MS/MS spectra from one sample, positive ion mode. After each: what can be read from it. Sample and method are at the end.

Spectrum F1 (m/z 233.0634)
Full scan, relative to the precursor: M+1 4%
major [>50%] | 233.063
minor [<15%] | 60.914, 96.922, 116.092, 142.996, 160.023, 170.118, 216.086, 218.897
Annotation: No annotation. Observed at 443 s. Collision energy 30.

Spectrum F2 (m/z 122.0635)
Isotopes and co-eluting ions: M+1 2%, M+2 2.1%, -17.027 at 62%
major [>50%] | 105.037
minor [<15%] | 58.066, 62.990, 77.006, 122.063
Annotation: Ion formula C4H12NOS+; adduct and structure open. Observed at 443 s. Collision energy 30.
Peak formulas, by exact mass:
- 58.066: C3H8N+ (loss of CH4OS)
- 62.990: CH3OS+ (loss of C3H9N)
- 77.006: C2H5OS+ (loss of C2H7N)
- 105.037: C4H9OS+ (loss of NH3)
- 122.063: precursor

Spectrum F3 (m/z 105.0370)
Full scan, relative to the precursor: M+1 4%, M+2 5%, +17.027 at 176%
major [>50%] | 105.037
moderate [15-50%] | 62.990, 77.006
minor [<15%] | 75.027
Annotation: Ion formula C4H9OS+; adduct and structure open. Observed at 443 s. Collision energy 30.
Peak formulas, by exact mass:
- 62.990: CH3OS+ (loss of C3H6)
- 75.027: C3H7S+ (loss of CH2O)
- 77.006: C2H5OS+ (loss of C2H4)
- 105.037: precursor

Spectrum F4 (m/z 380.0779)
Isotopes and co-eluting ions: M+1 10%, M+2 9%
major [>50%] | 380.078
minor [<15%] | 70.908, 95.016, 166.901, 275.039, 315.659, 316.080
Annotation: Unknown. Observed at 444 s. Collision energy 30.

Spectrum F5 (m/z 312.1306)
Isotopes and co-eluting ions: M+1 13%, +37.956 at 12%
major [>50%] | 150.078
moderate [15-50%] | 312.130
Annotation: C12H18N5O5+; most likely C12H17N5O5 as [M+H]+. No structure assigned. Observed at 445 s. Collision energy 30.
Chance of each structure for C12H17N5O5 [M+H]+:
- 0.15 CNc1ncnc2c1ncn2C1OC(CO)C(O)C(O)C1O
- 0.85 something else
Peak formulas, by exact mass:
- 150.078: C6H8N5+
- 312.130: precursor

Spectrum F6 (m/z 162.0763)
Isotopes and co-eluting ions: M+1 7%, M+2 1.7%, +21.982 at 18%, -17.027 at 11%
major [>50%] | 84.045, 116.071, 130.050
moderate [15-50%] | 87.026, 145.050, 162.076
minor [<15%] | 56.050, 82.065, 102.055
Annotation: C6H11NO4, seen as [M+H]+. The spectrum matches Glutamic acid gamma methyl ester, COC(=O)CCC(N)C(=O)O (MSI level 2). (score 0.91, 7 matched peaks). Observed at 446 s. Collision energy 30.
Peak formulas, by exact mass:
- 56.050: C3H6N+
- 84.045: C4H6NO+ (loss of C2H6O3)
- 102.055: C4H8NO2+ (loss of C2H4O2)
- 116.071: C5H10NO2+ (loss of CH2O2)
- 130.050: C5H8NO3+ (loss of CH4O)
- 145.050: C6H9O4+ (loss of NH3)
- 162.076: precursor

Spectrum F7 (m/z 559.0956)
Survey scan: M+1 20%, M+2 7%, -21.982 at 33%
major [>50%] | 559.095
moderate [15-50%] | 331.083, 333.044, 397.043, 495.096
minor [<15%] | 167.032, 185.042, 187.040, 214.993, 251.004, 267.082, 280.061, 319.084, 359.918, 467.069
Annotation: Unassigned. Observed at 449 s. Collision energy 30.

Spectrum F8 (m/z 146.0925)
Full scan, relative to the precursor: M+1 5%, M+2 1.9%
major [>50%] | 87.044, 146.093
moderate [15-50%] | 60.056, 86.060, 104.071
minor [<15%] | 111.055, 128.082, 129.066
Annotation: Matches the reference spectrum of 4-guanidinobutanoic acid. Formula C5H11N3O2, ion [M+H]+, structure NC(N)=NCCCC(=O)O. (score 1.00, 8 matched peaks). Observed at 450 s. Collision energy 30.
Peak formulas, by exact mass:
- 86.060: C4H8NO+ (loss of CH4N2O)
- 87.044: C4H7O2+ (loss of CH5N3)
- 104.071: C4H10NO2+ (loss of CH2N2)
- 111.055: C5H7N2O+ (loss of H2O + NH3)
- 128.082: C5H10N3O+ (loss of H2O)
- 129.066: C5H9N2O2+ (loss of NH3)
- 146.093: precursor

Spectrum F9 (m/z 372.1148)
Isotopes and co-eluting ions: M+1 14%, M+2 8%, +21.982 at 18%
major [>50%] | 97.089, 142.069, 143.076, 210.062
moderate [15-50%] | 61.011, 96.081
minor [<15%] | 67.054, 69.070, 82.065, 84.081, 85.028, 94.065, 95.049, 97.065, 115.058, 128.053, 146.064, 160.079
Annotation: C13H26NO7S2+; most likely C13H25NO7S2 as [M+H]+. No structure assigned. Class: Organooxygen compounds. Observed at 451 s. Collision energy 30.
Peak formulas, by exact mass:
- 61.011: C2H5S+
- 67.054: C5H7+
- 69.070: C5H9+
- 82.065: C5H8N+
- 84.081: C5H10N+
- 85.028: C4H5O2+
- 94.065: C6H8N+
- 95.049: C6H7O+
- 96.081: C6H10N+
- 97.065: C6H9O+
- 115.058: C6H11S+
- 128.053: C6H10NS+
- 142.069: C7H12NS+
- 146.064: C6H12NOS+
- 160.079: C7H14NOS+
- 210.062: C7H16NO2S2+

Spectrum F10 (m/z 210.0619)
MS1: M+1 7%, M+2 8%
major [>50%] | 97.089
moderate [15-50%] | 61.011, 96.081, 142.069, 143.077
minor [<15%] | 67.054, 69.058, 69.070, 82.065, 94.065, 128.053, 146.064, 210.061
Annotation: Precursor ion composition C7H16NO2S2+; no structure assigned. Co-elutes with F9, which gives this ion as a fragment: possibly formed in the source. Observed at 451 s. Collision energy 30.
Peak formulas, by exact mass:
- 61.011: C2H5S+
- 67.054: C5H7+
- 69.070: C5H9+
- 82.065: C5H8N+
- 94.065: C6H8N+
- 96.081: C6H10N+
- 128.053: C6H10NS+ (loss of CH6O2S)
- 142.069: C7H12NS+ (loss of H4O2S)
- 146.064: C6H12NOS+ (loss of CH4OS)
- 210.061: precursor

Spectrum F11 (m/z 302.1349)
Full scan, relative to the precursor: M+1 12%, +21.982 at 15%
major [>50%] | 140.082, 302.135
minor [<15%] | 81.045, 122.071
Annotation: C12H20N3O6+; most likely C12H19N3O6 as [M+H]+. No structure assigned. Observed at 451 s. Collision energy 30.
Chance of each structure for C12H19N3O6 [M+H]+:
- 0.16 Cc1ncc(COC2OC(CO)C(O)C(O)C2O)c(N)n1 (in silico)
- 0.84 something else
Peak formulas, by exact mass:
- 81.045: C4H5N2+
- 122.071: C6H8N3+
- 140.082: C6H10N3O+
- 302.135: precursor

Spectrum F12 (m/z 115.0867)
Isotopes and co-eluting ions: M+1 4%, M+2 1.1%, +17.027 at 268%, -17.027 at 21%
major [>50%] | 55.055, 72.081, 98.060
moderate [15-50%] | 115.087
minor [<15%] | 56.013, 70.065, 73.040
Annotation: Ion formula C5H11N2O+; adduct and structure open. Observed at 452 s. Collision energy 30.
Peak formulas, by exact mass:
- 55.055: C4H7+ (loss of CH4N2O)
- 56.013: C2H2NO+ (loss of C3H9N)
- 70.065: C4H8N+ (loss of CH3NO)
- 72.081: C4H10N+ (loss of HNCO)
- 73.040: C2H5N2O+ (loss of C3H6)
- 98.060: C5H8NO+ (loss of NH3)
- 115.087: precursor

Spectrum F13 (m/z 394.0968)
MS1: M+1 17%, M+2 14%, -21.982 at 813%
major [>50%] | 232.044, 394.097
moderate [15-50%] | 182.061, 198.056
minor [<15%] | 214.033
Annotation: C13H25NNaO7S2+; most likely C13H25NO7S2 as [M+Na]+. No structure assigned. This ion alone may not settle the call. Observed at 452 s. Collision energy 30.
Peak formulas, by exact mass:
- 182.061: C7H13NNaOS+
- 214.033: C7H13NNaOS2+
- 232.044: C7H15NNaO2S2+
- 394.097: precursor

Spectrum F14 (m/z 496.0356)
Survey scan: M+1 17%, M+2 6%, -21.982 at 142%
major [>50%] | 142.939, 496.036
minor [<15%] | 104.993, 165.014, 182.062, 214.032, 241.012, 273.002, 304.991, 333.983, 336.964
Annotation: No annotation. Observed at 453 s. Collision energy 30.

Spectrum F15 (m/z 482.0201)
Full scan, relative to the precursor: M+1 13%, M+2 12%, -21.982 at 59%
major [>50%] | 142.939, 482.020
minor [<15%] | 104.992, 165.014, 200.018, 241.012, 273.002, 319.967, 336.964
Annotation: No confident match or formula. Observed at 454 s. Collision energy 30.

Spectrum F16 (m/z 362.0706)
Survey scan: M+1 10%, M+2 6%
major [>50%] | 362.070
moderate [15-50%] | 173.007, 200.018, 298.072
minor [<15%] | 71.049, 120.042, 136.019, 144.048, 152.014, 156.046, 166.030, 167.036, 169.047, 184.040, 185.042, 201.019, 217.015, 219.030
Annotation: C12H21NNaO6S2+; most likely C12H21NO6S2 as [M+Na]+. No structure assigned. Observed at 456 s. Collision energy 30.
Chance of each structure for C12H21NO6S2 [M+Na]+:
- 0.16 C[S+]([O-])C=CCCC(=N)SC1OC(CO)C(O)C(O)C1O (in silico)
- 0.07 CSC=CCCC(=NO)SC1OC(CO)C(O)C(O)C1O
- 0.77 something else
Peak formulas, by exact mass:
- 71.049: C4H7O+
- 120.042: C5H7NNaO+
- 144.048: C6H10NOS+
- 152.014: C5H7NNaOS+
- 156.046: C5H11NNaOS+
- 166.030: C6H9NNaOS+
- 169.047: C6H10NaO4+
- 200.018: C6H11NNaOS2+
- 217.015: C6H10NaO5S+
- 219.030: C6H12NaO5S+
- 298.072: C11H17NNaO5S+ (loss of CH4OS)
- 362.070: precursor

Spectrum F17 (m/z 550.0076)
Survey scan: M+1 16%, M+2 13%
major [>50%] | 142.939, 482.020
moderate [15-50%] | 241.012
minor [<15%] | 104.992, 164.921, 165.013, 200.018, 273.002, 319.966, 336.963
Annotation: Unassigned. Observed at 456 s. Collision energy 30.

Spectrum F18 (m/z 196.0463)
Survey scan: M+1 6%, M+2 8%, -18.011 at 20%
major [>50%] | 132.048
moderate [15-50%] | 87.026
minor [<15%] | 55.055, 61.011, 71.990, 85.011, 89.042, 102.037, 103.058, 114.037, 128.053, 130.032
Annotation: Ion formula C6H14NO2S2+; adduct and structure open. Observed at 457 s. Collision energy 30.
Peak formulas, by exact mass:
- 55.055: C4H7+
- 61.011: C2H5S+
- 71.990: C2H2NS+
- 85.011: C4H5S+
- 87.026: C4H7S+
- 89.042: C4H9S+
- 102.037: C4H8NS+ (loss of C2H6O2S)
- 103.058: C5H11S+ (loss of CH3NO2S)
- 114.037: C5H8NS+ (loss of CH6O2S)
- 128.053: C6H10NS+ (loss of H4O2S)
- 130.032: C5H8NOS+ (loss of CH6OS)
- 132.048: C5H10NOS+ (loss of CH4OS)

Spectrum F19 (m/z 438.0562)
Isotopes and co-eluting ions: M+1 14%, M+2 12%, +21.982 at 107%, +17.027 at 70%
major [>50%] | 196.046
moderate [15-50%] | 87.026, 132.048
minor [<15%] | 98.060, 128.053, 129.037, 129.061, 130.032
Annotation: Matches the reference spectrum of Glucoraphanin. Formula C12H23NO10S3, ion [M+H]+, structure CS(=O)CCCCC(=NOS(=O)(=O)O)SC1OC(CO)C(O)C(O)C1O. Observed at 458 s. Collision energy 30.
Peak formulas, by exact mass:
- 87.026: C4H7S+
- 98.060: C5H8NO+
- 128.053: C6H10NS+
- 129.037: C6H9OS+
- 130.032: C5H8NOS+
- 132.048: C5H10NOS+

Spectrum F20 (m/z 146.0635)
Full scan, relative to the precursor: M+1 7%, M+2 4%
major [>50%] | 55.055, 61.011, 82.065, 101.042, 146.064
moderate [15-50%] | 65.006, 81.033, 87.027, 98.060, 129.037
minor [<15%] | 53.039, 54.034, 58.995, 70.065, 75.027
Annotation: Ion formula C6H12NOS+; adduct and structure open. Class: Sulfoxides. Observed at 458 s. Collision energy 30.
Peak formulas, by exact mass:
- 53.039: C4H5+ (loss of C2H7NOS)
- 54.034: C3H4N+ (loss of C3H8OS)
- 55.055: C4H7+ (loss of C2H5NOS)
- 58.995: C2H3S+ (loss of C4H9NO)
- 61.011: C2H5S+ (loss of C4H7NO)
- 65.006: CH5OS+ (loss of C5H7N)
- 70.065: C4H8N+ (loss of C2H4OS)
- 75.027: C3H7S+ (loss of C3H5NO)
- 81.033: C5H5O+ (loss of CH7NS)
- 82.065: C5H8N+ (loss of CH4OS)
- 87.027: C4H7S+ (loss of C2H5NO)
- 98.060: C5H8NO+ (loss of CH4S)
- 101.042: C5H9S+ (loss of CH3NO)
- 129.037: C6H9OS+ (loss of NH3)
- 146.064: precursor

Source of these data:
Species: Arabidopsis thaliana
MS platform: Thermo Q Exactive HF hybrid Orbitrap
Material: plant tissue
Method: HILIC amide, positive mode
Study: Arabidopsis Nit1 knockout metabolomics
Repository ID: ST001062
